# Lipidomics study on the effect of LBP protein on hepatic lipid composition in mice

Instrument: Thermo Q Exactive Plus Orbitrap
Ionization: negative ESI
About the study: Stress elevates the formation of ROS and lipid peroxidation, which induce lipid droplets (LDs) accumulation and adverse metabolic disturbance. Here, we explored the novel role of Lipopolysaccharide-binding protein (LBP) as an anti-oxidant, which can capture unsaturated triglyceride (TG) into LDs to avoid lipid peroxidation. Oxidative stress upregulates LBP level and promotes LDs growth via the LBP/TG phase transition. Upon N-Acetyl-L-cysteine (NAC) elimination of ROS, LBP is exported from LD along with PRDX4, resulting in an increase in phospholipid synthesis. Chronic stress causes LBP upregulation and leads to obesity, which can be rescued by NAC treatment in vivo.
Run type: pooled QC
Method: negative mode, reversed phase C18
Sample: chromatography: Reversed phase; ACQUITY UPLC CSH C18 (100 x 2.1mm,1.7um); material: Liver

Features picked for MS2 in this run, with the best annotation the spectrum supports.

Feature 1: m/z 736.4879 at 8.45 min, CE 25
[140.0099,3.12] [253.2153,41.89](C16H29O2-) [259.2411,5.37](C19H31-) [303.2307,100.00](C20H31O2-) [450.2610,7.40] [736.4876,18.08](C41H71NO8P- (precursor))
Result: [M-H]- of PE 16:1_20:4, C41H72NO8P (rule-based lipid annotation).

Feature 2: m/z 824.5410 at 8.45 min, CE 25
[168.0270,3.12] [168.0417,7.34](C4H11NO4P-) [203.1792,4.23](C15H23-) [224.0683,4.55](C7H15NO5P-) [253.2154,10.94](C16H29O2-) [255.2313,48.58](C16H31O2-) [257.2258,16.94](C19H29-) [279.2308,5.54](C18H31O2-) [281.2478,7.04] [301.1759,3.31] [301.2152,100.00](C20H29O2-) [303.2305,31.10](C20H31O2-) [331.2636,7.07] [332.2645,4.12] [480.3074,13.46](C23H47NO7P-) [764.5197,70.46](C43H75NO8P- (loss of C2H4O2)) [801.8596,3.82]
Result: Lipid: PC 16:0_20:5 (C44H78NO8P, [M+HCOO]-).

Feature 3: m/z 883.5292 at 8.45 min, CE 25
[78.9572,4.62] [96.9676,1.93] [152.9939,7.60](C3H6O5P-) [180.2160,2.02] [222.9997,6.00](C6H8O7P-) [241.0103,27.17](C6H10O8P-) [257.2239,2.71] [259.0202,2.34](C6H12O9P-) [281.2475,8.51] [283.2628,16.76](C18H35O2-) [297.0369,4.39] [301.2159,14.58](C20H29O2-) [303.2299,9.36](C20H31O2-) [329.2466,2.17](C22H33O2-) [417.2429,4.46] [419.2512,9.91] [579.2889,5.53](C27H48O11P-) [581.3071,11.06] [708.6273,2.18] [883.5300,100.00](C47H80O13P- (precursor))
Result: phosphatidylinositol; PI 38:5; C47H81O13P; [M-H]-. Only the total of carbons and double bonds is known.

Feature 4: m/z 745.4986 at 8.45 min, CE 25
[152.9935,8.18] [255.2311,34.45](C16H31O2-) [279.2310,100.00](C18H31O2-) [281.2468,3.01] [483.2661,3.30] [699.4749,5.77] [745.4987,59.03](C40H74O10P- (precursor))
Result: Head-group and chain ions give phosphatidylglycerol (or its isomer BMP): PG 16:0_18:2, C40H75O10P, [M-H]-.

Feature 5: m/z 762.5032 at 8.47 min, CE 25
[140.0099,5.01](C2H7NO4P-) [259.2413,7.04](C19H31-) [279.2309,68.90](C18H31O2-) [303.2307,100.00](C20H31O2-) [476.2745,7.77](C23H43NO7P-) [762.5039,22.36](C43H73NO8P- (precursor))
Result: Level 3: PE 18:2_20:4 | C43H74NO8P | [M-H]-.

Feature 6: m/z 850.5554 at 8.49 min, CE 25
[168.0410,4.58](C4H11NO4P-) [224.0667,4.43](C7H15NO5P-) [229.1936,3.45] [253.2158,6.25](C16H29O2-) [255.2310,29.96](C16H31O2-) [257.2245,4.48](C19H29-) [259.2416,5.76](C19H31-) [279.2310,39.16](C18H31O2-) [281.2460,18.74](C18H33O2-) [283.2410,20.61](C21H31-) [301.2153,36.45](C20H29O2-) [303.2307,91.02](C20H31O2-) [327.2307,49.76](C22H31O2-) [329.2458,13.31](C22H33O2-) [480.3083,9.77](C30H42NO4-) [504.3063,7.33](C25H47NO7P-) [506.3210,3.02] [790.5351,100.00](C45H77NO8P- (loss of C2H4O2)) [790.7050,3.39]
Result: Fragments are those of a phosphatidylcholine. Mass fits PC 38:6, C46H80NO8P, as [M+HCOO]-.

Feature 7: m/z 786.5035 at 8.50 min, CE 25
[78.9567,6.36] [140.0102,11.21](C2H7NO4P-) [196.0354,11.94](C9H8O5-•) [226.7445,22.92] [229.1944,7.22](C17H25-) [255.2310,9.31](C16H31O2-) [268.9529,6.63] [279.2307,83.50](C18H31O2-) [281.2197,12.83] [281.2471,28.30](C18H33O2-) [283.2401,37.08](C21H31-) [303.2295,47.22] [325.2145,17.57](C22H29O2-) [327.2305,100.00](C22H31O2-) [476.2744,15.31](C23H43NO7P-) [478.2821,7.81] [786.5063,55.22](C45H73NO8P- (precursor))
Result: Lipid: PE 40:8 (C45H74NO8P, [M-H]-). Only the total of carbons and double bonds is known.

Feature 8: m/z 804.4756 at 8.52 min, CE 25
[140.0099,5.58] [203.1772,3.96] [253.2157,3.66] [255.2314,49.41](C16H31O2-) [257.2257,14.37](C19H29-) [301.2150,100.00](C20H29O2-) [303.2305,7.46](C20H31O2-) [452.2749,10.68] [736.4871,56.93](C41H71NO8P- (loss of CHNaO2)) [804.4771,4.37](C42H72NNaO10P- (precursor))
Result: Lipid PE 36:5 (C41H72NO8P, [M-H+HCOONa]-); chains and positions are not fixed. This ion alone may not settle the call.

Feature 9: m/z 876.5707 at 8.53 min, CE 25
[168.0415,3.58] [259.2415,6.47](C19H31-) [303.2307,100.00](C20H31O2-) [305.2464,44.58](C20H33O2-) [530.3181,6.81] [816.5503,40.60](C47H79NO8P- (loss of C2H4O2))
Result: Lipid: PC 20:3_20:4 (C48H82NO8P, [M+HCOO]-).

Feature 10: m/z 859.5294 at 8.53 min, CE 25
[78.9571,2.49] [102.9552,4.69] [104.1416,1.73] [152.9939,7.70](C3H6O5P-) [196.9341,1.64] [222.9984,4.76] [241.0102,22.71](C6H10O8P-) [255.2306,17.26](C16H31O2-) [267.9322,1.92] [279.2314,4.94](C18H31O2-) [281.2456,6.35](C18H33O2-) [297.0343,3.88] [305.2464,24.19](C20H33O2-) [320.2120,1.98] [391.2217,11.88](C19H36O6P-) [419.2556,1.99](C28H35O3-) [434.4271,2.27] [456.2050,2.12] [553.2720,10.34] [592.2197,2.13] [654.5617,2.08] [859.5286,100.00](C45H80O13P- (precursor))
Result: Head-group and chain ions give phosphatidylinositol: PI 16:0_20:3, C45H81O13P, [M-H]-.

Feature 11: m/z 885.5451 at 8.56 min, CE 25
[78.9572,2.51] [128.9576,2.52] [129.9743,3.02] [152.9940,7.92](C3H6O5P-) [222.9994,5.64](C6H8O7P-) [241.0105,23.50](C6H10O8P-) [255.2311,4.48](C16H31O2-) [259.0197,2.40](C6H12O9P-) [281.2466,26.68](C18H33O2-) [297.0370,4.90] [305.2471,25.95](C20H33O2-) [334.8084,2.28] [400.4406,2.55] [417.2384,11.99](C21H38O6P-) [473.0337,2.13] [579.2906,9.21](C27H48O11P-) [817.5256,2.92] [885.5449,100.00](C47H82O13P- (precursor))
Result: Fragments are those of a phosphatidylinositol. Mass fits PI 18:1_20:3, C47H83O13P, as [M-H]-.

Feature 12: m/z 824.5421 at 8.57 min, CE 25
[172.9743,7.48] [209.0594,8.78](C14H9O2-) [253.2151,23.60](C16H29O2-) [255.2304,41.50](C16H31O2-) [257.2255,8.98](C19H29-) [301.2155,92.63](C20H29O2-) [303.2312,100.00](C20H31O2-) [309.2778,17.96](C20H37O2-) [310.2821,16.39] [582.6534,9.71] [764.5200,83.89](C43H75NO8P- (loss of C2H4O2)) [824.5433,23.93](C45H79NO10P- (precursor))
Result: Lipid: PC 36:5 (C44H78NO8P, [M+HCOO]-).

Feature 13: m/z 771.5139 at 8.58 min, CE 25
[152.9937,6.93](C3H6O5P-) [255.2313,30.57](C16H31O2-) [279.2306,22.63](C18H31O2-) [281.2457,11.46](C18H33O2-) [305.2464,100.00](C20H33O2-) [305.2864,4.86] [483.2694,3.74] [771.5123,70.36](C42H76O10P- (precursor))
Result: Lipid: PG 36:3 (C42H77O10P, [M-H]-).

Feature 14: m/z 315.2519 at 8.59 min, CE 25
[91.8953,1.31] [93.0358,1.33] [287.2214,3.14](C16H31O4- (loss of C2H4)) [315.2516,100.00](C18H35O4- (precursor))
Result: Composition C18H35O4-; not identified further.
Possible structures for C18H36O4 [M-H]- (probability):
- ethyl 9,16-dihydroxyhexadecanoate, CCOC(=O)CCCCCCCC(O)CCCCCCCO (7%)
- ethyl 10,16-dihydroxyhexadecanoate, CCOC(=O)CCCCCCCCC(O)CCCCCCO (4%)
- other (89%)

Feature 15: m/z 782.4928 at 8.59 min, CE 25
[78.9573,19.64] [92.8571,8.51] [110.8978,8.86] [152.9936,46.12] [255.2314,100.00](C16H31O2-) [283.2629,27.27](C18H35O2-) [303.2310,24.52](C20H31O2-) [305.2455,34.20](C20H33O2-) [321.2404,37.87](C20H33O3-) [327.2321,20.20] [391.2244,76.56](C26H31O3-) [409.2342,28.08] [441.2449,10.21] [524.2797,11.77] [697.4776,78.66](C39H70O8P- (loss of C3H3NO2))
Result: Composition C42H73NO10P-; not identified further. Class: Glycerophospholipids.

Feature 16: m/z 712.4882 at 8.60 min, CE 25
[253.2154,33.30](C16H29O2-) [279.2310,100.00](C18H31O2-) [450.2588,4.77](C21H41NO7P-) [712.4888,19.86](C39H71NO8P- (precursor))
Result: [M-H]- of PE 16:1_18:2, C39H72NO8P (rule-based lipid annotation).

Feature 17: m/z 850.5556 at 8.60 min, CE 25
[168.0411,5.65](C4H11NO4P-) [224.0679,4.60](C7H15NO5P-) [229.1944,5.32](C17H25-) [255.2310,99.80](C16H31O2-) [279.2308,13.55](C18H31O2-) [283.2411,38.48](C21H31-) [301.2153,4.62](C20H29O2-) [303.2307,29.81](C20H31O2-) [327.2306,100.00](C22H31O2-) [329.2476,3.83] [462.2950,3.05] [480.3057,16.99](C23H47NO7P-) [790.5348,90.82](C45H77NO8P- (loss of C2H4O2))
Result: Head-group and chain ions give phosphatidylcholine: PC 16:0_22:6, C46H80NO8P, [M+HCOO]-.

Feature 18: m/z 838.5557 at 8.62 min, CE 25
[168.0412,4.49](C4H11NO4P-) [255.2309,11.08](C16H31O2-) [259.2414,5.36](C19H31-) [267.2309,45.36](C17H31O2-) [269.2478,4.86] [301.2152,6.91](C20H29O2-) [303.2309,100.00](C20H31O2-) [315.2312,22.67](C21H31O2-) [492.3087,9.14] [778.5353,60.94](C44H77NO8P- (loss of C2H4O2))
Result: Head-group and chain ions give phosphatidylcholine: PC 17:1_20:4, C45H80NO8P, [M+HCOO]-.

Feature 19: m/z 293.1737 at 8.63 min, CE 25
[144.8807,3.71] [193.1569,4.37] [220.1447,16.75](C14H20O2-•) [221.1529,71.83](C14H21O2- (loss of C3H4O2)) [236.0759,5.19] [236.1035,100.00](C13H16O4-•) [249.1843,4.24](C16H25O2- (loss of CO2)) [259.9243,4.44] [293.1740,30.30](C17H25O4- (precursor))
Result: Composition C17H25O4-; not identified further.

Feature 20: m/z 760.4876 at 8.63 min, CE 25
[120.9744,6.46] [196.0357,12.93](C5H11NO5P-) [253.2158,25.68](C16H29O2-) [255.2314,100.00](C16H31O2-) [281.2260,9.76](C21H29-) [283.2410,18.03](C21H31-) [325.2123,9.22](C15H34O5P-) [327.2315,42.53](C22H31O2-) [452.2757,100.00](C21H43NO7P-) [738.1205,7.73] [760.4928,13.88](C43H71NO8P- (precursor))
Result: Head-group and chain ions give phosphatidylethanolamine: PE 16:1_22:6, C43H72NO8P, [M-H]-.

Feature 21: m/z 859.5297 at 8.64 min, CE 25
[152.9935,11.06] [172.8524,2.95] [222.9999,5.33](C6H8O7P-) [227.9239,3.35] [241.0098,19.35](C6H10O8P-) [255.2310,3.39](C16H31O2-) [277.2161,21.91](C18H29O2-) [283.2621,17.14](C18H35O2-) [305.2446,4.88] [419.2541,9.53](C21H40O6P-) [447.1160,3.03] [581.3033,10.04](C27H50O11P-) [859.5287,100.00](C45H80O13P- (precursor))
Result: Head-group and chain ions give phosphatidylinositol: PI 18:0_18:3, C45H81O13P, [M-H]-.

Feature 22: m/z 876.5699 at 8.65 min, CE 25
[82.8678,3.87] [168.0410,5.12](C4H11NO4P-) [279.2308,74.41](C18H31O2-) [281.2467,17.48](C18H33O2-) [285.2565,21.81](C21H33-) [303.2309,52.05](C20H31O2-) [305.2462,33.57](C20H33O2-) [327.2318,7.71] [329.2462,100.00](C22H33O2-) [342.3923,4.74] [409.9396,4.34] [504.3032,11.49] [530.3281,6.93] [816.5522,93.41]
Result: [M+HCOO]- of PC 40:7, C48H82NO8P (rule-based lipid annotation).
